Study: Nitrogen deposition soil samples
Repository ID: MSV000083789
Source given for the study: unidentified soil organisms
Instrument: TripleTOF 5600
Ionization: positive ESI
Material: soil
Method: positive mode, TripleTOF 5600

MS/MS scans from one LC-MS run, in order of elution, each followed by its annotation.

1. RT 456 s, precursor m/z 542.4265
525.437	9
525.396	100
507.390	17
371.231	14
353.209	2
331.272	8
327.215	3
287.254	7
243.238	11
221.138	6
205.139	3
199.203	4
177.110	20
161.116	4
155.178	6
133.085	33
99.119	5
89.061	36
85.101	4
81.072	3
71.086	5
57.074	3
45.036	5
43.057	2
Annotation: Ion C27H60NO9+, likely [M+NH4]+ of C27H56O9; structure open. Likely class: Organooxygen compounds.
Structure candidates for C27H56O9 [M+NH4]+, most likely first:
CCCCCCCCCCCOCCOCCOCCOCCOCCOCCOCCOCCO (0.50)
other (0.50)
Assigned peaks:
71.086: C5H11+
89.061: C4H9O2+
133.085: C6H13O3+
221.138: C10H21O5+
371.231: C16H35O9+
507.390: C27H55O8+
525.396: C27H57O9+

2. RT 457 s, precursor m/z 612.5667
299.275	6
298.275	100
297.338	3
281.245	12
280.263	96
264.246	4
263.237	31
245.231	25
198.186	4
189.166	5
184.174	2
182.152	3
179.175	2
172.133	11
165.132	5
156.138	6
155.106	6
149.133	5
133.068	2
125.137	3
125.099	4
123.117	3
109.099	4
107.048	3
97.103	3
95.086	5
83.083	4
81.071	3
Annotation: Ion formula C36H74N3O4+; adduct and structure open. Another ion of the same compound would help confirm this.
Assigned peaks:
95.086: C7H11+
149.133: C11H17+
155.106: C9H15O2+
156.138: C9H18NO+
172.133: C9H18NO2+
198.186: C12H24NO+
263.237: C18H31O+
280.263: C18H34NO+
298.275: C18H36NO2+
299.275: C22H35+

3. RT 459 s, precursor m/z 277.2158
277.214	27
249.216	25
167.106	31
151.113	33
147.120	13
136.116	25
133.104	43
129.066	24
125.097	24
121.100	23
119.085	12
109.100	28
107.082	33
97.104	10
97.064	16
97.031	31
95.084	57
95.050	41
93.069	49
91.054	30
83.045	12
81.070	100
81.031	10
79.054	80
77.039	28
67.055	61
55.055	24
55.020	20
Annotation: Ion formula C18H29O2+; adduct and structure open.
Assigned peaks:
55.055: C4H7+
67.055: C5H7+
77.039: C6H5+
79.054: C6H7+
81.070: C6H9+
91.054: C7H7+
93.069: C7H9+
95.050: C6H7O+
97.064: C6H9O+
109.100: C8H13+
119.085: C9H11+
121.100: C9H13+
125.097: C8H13O+
151.113: C10H15O+
167.106: C10H15O2+
277.214: C18H29O2+ (precursor)

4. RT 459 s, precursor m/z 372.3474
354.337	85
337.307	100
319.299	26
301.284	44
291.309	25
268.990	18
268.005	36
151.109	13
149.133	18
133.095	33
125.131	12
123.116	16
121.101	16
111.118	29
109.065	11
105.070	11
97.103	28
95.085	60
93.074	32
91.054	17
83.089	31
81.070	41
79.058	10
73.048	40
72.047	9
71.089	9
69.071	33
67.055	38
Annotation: Ion formula C22H46NO3+; adduct and structure open.
Assigned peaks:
67.055: C5H7+
69.071: C5H9+
81.070: C6H9+
91.054: C7H7+
95.085: C7H11+
105.070: C8H9+
109.065: C7H9O+
121.101: C9H13+
123.116: C9H15+
125.131: C9H17+
149.133: C11H17+
319.299: C22H39O+
337.307: C22H41O2+
354.337: C22H44NO2+

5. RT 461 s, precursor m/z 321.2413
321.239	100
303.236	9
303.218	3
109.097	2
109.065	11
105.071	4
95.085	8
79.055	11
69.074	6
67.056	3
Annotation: Ion formula C20H33O3+; adduct and structure open.
Structure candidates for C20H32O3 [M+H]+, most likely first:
C=C1CCC(C(C)C)C2C1C1OC2C2(C)CCC(O)C(C)C1O2 (0.12)
other (0.88)
Assigned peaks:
79.055: C6H7+
95.085: C7H11+
105.071: C8H9+
109.065: C7H9O+
321.239: C20H33O3+ (precursor)

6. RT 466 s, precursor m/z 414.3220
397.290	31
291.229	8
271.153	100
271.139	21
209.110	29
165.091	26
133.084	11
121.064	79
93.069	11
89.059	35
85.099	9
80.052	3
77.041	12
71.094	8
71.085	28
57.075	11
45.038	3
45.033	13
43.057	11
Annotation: Ion C23H44NO5+, likely [M+NH4]+ of C23H40O5; structure open.
Structure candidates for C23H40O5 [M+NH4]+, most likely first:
CCCCCCC(C)(C)c1ccc(OCCOCCOCCOCCO)cc1 (0.34)
nonoxynol 4, CCCCCCCCCc1ccc(OCCOCCOCCOCCO)cc1 (0.06)
other (0.60)
Assigned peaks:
45.033: C2H5O+
71.085: C5H11+
93.069: C7H9+
121.064: C8H9O+
165.091: C10H13O2+
271.153: C14H23O5+

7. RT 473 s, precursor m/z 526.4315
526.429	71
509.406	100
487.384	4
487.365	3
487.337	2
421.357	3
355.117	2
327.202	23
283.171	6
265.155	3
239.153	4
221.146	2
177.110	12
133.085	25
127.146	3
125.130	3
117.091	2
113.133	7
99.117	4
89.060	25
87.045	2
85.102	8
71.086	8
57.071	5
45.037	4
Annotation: Ion C27H60NO8+, likely [M+NH4]+ of C27H56O8; structure open. Likely class: Organooxygen compounds.
Structure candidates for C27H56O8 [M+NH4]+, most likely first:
CCCCCCCCCCCCCOCCOCCOCCOCCOCCOCCOCCO (0.32)
CC(C)CCCCCCCCCCOCCOCCOCCOCCOCCOCCOCCO (0.08)
other (0.60)
Assigned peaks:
57.071: C4H9+
71.086: C5H11+
85.102: C6H13+
113.133: C8H17+
327.202: C14H31O8+
509.406: C27H57O8+
526.429: C27H60NO8+ (precursor)

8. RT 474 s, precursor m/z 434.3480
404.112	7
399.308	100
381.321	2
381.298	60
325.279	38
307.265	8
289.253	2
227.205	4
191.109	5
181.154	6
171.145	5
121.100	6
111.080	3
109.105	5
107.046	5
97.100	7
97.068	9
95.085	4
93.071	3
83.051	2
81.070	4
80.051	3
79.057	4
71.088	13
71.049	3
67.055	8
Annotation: Ion C23H48NO6+, likely [M+NH4]+ of C23H44O6; structure open.
Assigned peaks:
67.055: C5H7+
81.070: C6H9+
97.100: C7H13+
121.100: C9H13+
191.109: C12H15O2+
307.265: C20H35O2+
381.298: C23H41O4+
399.308: C23H43O5+

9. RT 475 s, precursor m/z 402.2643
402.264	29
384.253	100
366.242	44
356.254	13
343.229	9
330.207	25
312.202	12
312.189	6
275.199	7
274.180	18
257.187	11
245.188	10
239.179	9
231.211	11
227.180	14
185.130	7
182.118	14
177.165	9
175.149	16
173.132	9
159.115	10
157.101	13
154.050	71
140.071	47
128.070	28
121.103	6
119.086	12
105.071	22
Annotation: Ion C24H36NO4+, likely [M+H]+ of C24H35NO4; structure open.
Assigned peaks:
105.071: C8H9+
119.086: C9H11+
128.070: C6H10NO2+
140.071: C7H10NO2+
154.050: C7H8NO3+
157.101: C12H13+
159.115: C12H15+
173.132: C13H17+
175.149: C13H19+
177.165: C13H21+
182.118: C10H16NO2+
227.180: C17H23+
231.211: C17H27+
239.179: C18H23+
245.188: C17H25O+
274.180: C17H24NO2+
275.199: C18H27O2+
330.207: C20H28NO3+
343.229: C22H31O3+
366.242: C24H32NO2+
384.253: C24H34NO3+
402.264: C24H36NO4+ (precursor)

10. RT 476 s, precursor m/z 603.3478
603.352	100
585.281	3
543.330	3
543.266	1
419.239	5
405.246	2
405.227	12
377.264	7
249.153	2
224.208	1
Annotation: ADC toxin 1, CCC1CC2CCC(O2)C(C)C(=O)OC(CC)CC2CCC(O2)C(C)C(=O)OC(C)CC2CCC(O2)C(C)C(=O)O1; C32H52O9, [M+Na]+. No standard was run.
Structure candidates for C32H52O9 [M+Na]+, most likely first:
ADC toxin 1, CCC1CC2CCC(O2)C(C)C(=O)OC(CC)CC2CCC(O2)C(C)C(=O)OC(C)CC2CCC(O2)C(C)C(=O)O1 (0.98)
other (0.02)
Assigned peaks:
377.264: C21H38NaO4+
543.330: C30H48NaO7+
603.352: C32H52NaO9+ (precursor)

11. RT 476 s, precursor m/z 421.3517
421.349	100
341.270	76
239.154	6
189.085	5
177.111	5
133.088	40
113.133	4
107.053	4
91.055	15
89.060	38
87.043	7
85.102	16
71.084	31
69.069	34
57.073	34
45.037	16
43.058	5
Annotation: Ion C23H49O6+, likely [M+H]+ of C23H48O6; structure open.
Structure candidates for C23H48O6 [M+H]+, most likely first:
2-[2-[2-[2-(2-tridecoxyethoxy)ethoxy]ethoxy]ethoxy]ethanol, CCCCCCCCCCCCCOCCOCCOCCOCCOCCO (0.30)
CC(C)CCCCCCCCCCOCCOCCOCCOCCOCCO (0.05)
other (0.65)
Assigned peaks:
69.069: C5H9+
71.084: C5H11+
85.102: C6H13+
87.043: C4H7O2+
91.055: C7H7+
113.133: C8H17+
341.270: C20H37O4+
421.349: C23H49O6+ (precursor)

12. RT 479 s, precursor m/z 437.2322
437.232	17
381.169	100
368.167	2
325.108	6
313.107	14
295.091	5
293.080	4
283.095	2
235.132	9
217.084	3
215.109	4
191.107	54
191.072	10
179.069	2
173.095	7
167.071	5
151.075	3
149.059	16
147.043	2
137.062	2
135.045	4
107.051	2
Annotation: Ion formula C27H33O5+; adduct and structure open.
Assigned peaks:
135.045: C8H7O2+
149.059: C9H9O2+
167.071: C9H11O3+
173.095: C12H13O+
191.072: C11H11O3+
191.107: C12H15O2+
235.132: C14H19O3+
293.080: C18H13O4+
313.107: C18H17O5+
325.108: C19H17O5+
381.169: C23H25O5+
437.232: C27H33O5+ (precursor)

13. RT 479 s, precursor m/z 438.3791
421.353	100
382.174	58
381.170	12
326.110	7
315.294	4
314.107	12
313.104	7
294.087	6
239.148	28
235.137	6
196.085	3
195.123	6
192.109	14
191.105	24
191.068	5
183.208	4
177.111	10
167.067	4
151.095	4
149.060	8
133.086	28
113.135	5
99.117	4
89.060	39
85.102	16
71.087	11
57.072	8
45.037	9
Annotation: Ion C23H52NO6+, likely [M+NH4]+ of C23H48O6; structure open. Likely class: Organooxygen compounds.
Structure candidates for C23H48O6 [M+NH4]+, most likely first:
2-[2-[2-[2-(2-tridecoxyethoxy)ethoxy]ethoxy]ethoxy]ethanol, CCCCCCCCCCCCCOCCOCCOCCOCCOCCO (0.13)
CC(C)CCCCCCCCCCOCCOCCOCCOCCOCCO (0.09)
CCCCCCCCCCC(C)COCCOCCOCCOCCOCCO (in silico) (0.03)
other (0.75)
Assigned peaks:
71.087: C5H11+
85.102: C6H13+
195.123: C8H19O5+
239.148: C10H23O6+
421.353: C23H49O6+

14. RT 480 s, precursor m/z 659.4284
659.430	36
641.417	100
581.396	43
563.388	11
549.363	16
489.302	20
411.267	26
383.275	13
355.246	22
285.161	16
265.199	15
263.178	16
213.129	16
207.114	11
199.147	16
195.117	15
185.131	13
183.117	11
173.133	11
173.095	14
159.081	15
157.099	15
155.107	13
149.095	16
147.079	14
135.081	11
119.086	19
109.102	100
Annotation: Formula C42H58O6, ion [M+H]+. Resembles Fucoxanthin (CC(=O)OC1CC(C)(C)C(=C=CC(C)=CC=CC(C)=CC=CC=C(C)C=CC=C(C)C(=O)CC23OC2(C)CC(O)CC3(C)C)C(C)(O)C1) but not peak for peak; possibly an isomer.
Assigned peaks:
109.102: C8H13+
119.086: C9H11+
135.081: C9H11O+
149.095: C10H13O+
159.081: C11H11O+
173.095: C12H13O+
173.133: C13H17+
195.117: C15H15+
199.147: C15H19+
213.129: C15H17O+
263.178: C20H23+
265.199: C13H29O5+
411.267: C30H35O+
563.388: C40H51O2+
581.396: C40H53O3+
641.417: C42H57O5+
659.430: C42H59O6+ (precursor)

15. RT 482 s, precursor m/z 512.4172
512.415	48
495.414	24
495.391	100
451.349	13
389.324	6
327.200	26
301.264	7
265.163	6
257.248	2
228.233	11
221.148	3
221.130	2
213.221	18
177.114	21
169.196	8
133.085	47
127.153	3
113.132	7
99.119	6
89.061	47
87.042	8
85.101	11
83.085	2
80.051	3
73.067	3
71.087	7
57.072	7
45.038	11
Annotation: Ion formula C26H58NO8+; adduct and structure open. Likely class: Organooxygen compounds.
Assigned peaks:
71.087: C5H11+
85.101: C6H13+
89.061: C4H9O2+
113.132: C8H17+
133.085: C6H13O3+
169.196: C12H25+
213.221: C14H29O+
228.233: C14H30NO+
265.163: C12H25O6+
327.200: C14H31O8+
495.391: C26H55O8+
512.415: C26H58NO8+ (precursor)

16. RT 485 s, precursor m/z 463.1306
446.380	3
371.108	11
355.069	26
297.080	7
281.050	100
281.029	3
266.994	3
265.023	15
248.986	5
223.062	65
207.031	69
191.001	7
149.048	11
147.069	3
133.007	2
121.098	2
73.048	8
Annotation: No annotation.

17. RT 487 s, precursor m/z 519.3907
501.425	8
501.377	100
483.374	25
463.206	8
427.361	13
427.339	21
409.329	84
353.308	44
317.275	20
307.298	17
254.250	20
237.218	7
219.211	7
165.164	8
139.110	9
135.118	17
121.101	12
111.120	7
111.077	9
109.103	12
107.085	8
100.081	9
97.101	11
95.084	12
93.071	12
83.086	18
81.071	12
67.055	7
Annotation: Ion C28H55O8+, likely [M+H]+ of C28H54O8; structure open. Likely class: Glycerolipids.
Structure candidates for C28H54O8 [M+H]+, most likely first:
O=C(CCCCCCCCCCCCCCCCCCCCC(=O)OCC(O)CO)OCC(O)CO (in silico) (0.10)
CC(C)CCCCCCCCCCCCCCCC(CC(=O)OCC(O)CO)C(=O)OCC(O)CO (0.03)
other (0.87)
Assigned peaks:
67.055: C5H7+
81.071: C6H9+
83.086: C6H11+
93.071: C7H9+
95.084: C7H11+
97.101: C7H13+
107.085: C8H11+
121.101: C9H13+
135.118: C10H15+
165.164: C12H21+
219.211: C16H27+
307.298: C21H39O+
353.308: C22H41O3+
409.329: C25H45O4+
427.339: C25H47O5+
501.377: C28H53O7+

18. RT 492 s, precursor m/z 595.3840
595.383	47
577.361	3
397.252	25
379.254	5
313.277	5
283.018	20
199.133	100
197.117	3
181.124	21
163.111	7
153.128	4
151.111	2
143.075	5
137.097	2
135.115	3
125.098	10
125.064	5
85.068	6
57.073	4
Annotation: Ion formula C33H55O9+; adduct and structure open. Another ion of the same compound would help confirm this.
Assigned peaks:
163.111: C11H15O+
181.124: C11H17O2+
199.133: C11H19O3+
313.277: C19H37O3+
595.383: C33H55O9+ (precursor)

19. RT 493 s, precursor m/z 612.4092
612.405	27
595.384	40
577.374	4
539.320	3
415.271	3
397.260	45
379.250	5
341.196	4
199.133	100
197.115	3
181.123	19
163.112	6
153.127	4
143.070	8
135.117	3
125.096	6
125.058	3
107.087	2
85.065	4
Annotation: Ion C33H58NO9+, likely [M+NH4]+ of C33H54O9; structure open.
Structure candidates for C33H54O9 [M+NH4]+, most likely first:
CCC1CC2CCC(O2)C(C)C(=O)OC(CC)CC2CCC(O2)C(C)C(=O)OC(CC)CC2CCC(O2)C(C)C(=O)O1 (in silico) (0.15)
other (0.85)
Assigned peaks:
85.065: C5H9O+
125.096: C8H13O+
143.070: C7H11O3+
163.112: C11H15O+
181.123: C11H17O2+
199.133: C11H19O3+
379.250: C22H35O5+
397.260: C22H37O6+
577.374: C33H53O8+
595.384: C33H55O9+
612.405: C33H58NO9+ (precursor)

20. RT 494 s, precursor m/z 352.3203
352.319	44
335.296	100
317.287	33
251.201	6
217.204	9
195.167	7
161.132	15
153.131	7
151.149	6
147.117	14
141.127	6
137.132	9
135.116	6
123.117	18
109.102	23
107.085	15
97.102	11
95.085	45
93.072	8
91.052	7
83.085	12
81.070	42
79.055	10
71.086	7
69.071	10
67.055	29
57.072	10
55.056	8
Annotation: Ion formula C22H42NO2+; adduct and structure open.
Assigned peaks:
67.055: C5H7+
69.071: C5H9+
71.086: C5H11+
79.055: C6H7+
81.070: C6H9+
83.085: C6H11+
95.085: C7H11+
97.102: C7H13+
107.085: C8H11+
109.102: C8H13+
123.117: C9H15+
135.116: C10H15+
137.132: C10H17+
141.127: C9H17O+
147.117: C11H15+
151.149: C11H19+
161.132: C12H17+
251.201: C16H27O2+
317.287: C22H37O+
335.296: C22H39O2+
352.319: C22H42NO2+ (precursor)
